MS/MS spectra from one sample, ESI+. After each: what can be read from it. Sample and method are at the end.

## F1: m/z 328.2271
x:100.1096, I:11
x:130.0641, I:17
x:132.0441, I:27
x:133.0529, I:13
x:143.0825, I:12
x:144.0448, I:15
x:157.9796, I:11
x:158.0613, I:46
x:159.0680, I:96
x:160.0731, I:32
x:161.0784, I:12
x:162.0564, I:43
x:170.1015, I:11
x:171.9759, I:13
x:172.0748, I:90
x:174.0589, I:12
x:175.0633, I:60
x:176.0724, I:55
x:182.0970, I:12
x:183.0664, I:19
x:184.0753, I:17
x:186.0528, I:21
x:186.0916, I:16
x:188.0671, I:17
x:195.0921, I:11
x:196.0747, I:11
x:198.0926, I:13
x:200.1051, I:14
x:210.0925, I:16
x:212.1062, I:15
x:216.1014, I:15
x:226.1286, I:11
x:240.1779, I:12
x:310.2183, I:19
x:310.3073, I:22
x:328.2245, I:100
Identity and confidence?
C21H30NO2+; most likely C21H29NO2 as [M+H]+. No structure assigned. Confidence 0.91. Observed at 7.0 min.
Structure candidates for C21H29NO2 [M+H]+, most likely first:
- 1-hydroxy-3-methyl-2-[(E)-undec-2-enyl]quinolin-4-one, CCCCCCCCC=CCc1c(C)c(=O)c2ccccc2n1O: 0.13
- CCCCCCCCCCC=Cc1cc(=O)c2ccccc2n1O (in silico): 0.13
- not listed: 0.74

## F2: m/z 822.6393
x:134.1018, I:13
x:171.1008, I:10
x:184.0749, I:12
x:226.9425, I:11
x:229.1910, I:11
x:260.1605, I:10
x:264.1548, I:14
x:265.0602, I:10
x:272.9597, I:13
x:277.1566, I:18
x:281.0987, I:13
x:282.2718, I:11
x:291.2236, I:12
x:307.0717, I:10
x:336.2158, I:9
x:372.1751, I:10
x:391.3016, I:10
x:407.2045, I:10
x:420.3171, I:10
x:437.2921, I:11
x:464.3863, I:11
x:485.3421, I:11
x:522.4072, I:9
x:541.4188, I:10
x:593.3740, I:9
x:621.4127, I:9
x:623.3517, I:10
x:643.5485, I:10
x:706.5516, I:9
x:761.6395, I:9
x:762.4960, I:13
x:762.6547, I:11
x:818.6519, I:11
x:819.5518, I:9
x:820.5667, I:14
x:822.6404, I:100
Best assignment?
ether phosphatidylcholine; PC O-40:5; C48H88NO7P; [M+H]+. Sum composition; the individual chains are not resolved. Observed at 12.0 min.

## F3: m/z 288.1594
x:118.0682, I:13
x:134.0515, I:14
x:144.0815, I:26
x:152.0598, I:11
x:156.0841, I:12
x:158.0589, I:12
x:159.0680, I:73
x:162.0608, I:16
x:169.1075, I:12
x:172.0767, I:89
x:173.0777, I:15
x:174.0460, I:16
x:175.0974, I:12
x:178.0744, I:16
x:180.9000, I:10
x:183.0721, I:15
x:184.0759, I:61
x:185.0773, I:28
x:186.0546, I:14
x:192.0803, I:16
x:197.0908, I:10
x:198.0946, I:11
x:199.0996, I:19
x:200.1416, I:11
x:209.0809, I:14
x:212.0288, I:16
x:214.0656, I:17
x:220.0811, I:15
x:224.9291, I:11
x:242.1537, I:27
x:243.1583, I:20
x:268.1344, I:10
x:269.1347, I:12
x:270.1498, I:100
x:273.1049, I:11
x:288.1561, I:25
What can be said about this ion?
Assigned ions: 270.1498 C17H20NO2+, 242.1537 C16H20NO+, 184.0759 C12H10NO+, 172.0767 C11H10NO+. Level 4: C17H21NO3 | [M+H]+. Observed at 4.2 min.

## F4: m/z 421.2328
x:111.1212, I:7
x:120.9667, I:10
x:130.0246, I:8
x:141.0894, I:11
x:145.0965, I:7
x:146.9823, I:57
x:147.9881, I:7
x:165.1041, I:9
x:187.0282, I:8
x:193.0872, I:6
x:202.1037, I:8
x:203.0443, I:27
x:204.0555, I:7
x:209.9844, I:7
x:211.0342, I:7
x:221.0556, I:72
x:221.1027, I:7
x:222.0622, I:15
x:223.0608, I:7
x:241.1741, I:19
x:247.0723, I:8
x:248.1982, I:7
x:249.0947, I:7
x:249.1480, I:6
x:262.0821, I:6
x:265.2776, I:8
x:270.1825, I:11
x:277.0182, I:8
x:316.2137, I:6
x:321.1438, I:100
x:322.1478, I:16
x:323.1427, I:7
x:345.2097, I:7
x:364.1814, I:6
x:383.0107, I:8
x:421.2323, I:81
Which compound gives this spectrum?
Main product ions: 321.1438 C12H27NaO6P+, 203.0443 C6H13NaO4P+, 146.9823 C2H5NaO4P+. [M+Na]+ of C18H39O7P. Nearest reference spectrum Tri(butoxyethyl)phosphate, CCCCOCCOP(=O)(OCCOCCCC)OCCOCCCC; the fit is partial, so an isomer is as likely. Observed at 7.1 min.

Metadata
Species named by the depositors: Homo sapiens
Instrument: maXis
Study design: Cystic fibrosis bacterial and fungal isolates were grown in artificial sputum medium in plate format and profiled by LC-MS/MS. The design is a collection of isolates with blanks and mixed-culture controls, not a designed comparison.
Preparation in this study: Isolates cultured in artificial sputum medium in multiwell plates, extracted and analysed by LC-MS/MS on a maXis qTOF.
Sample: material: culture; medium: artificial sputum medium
Data set: CF Strains ASM Media
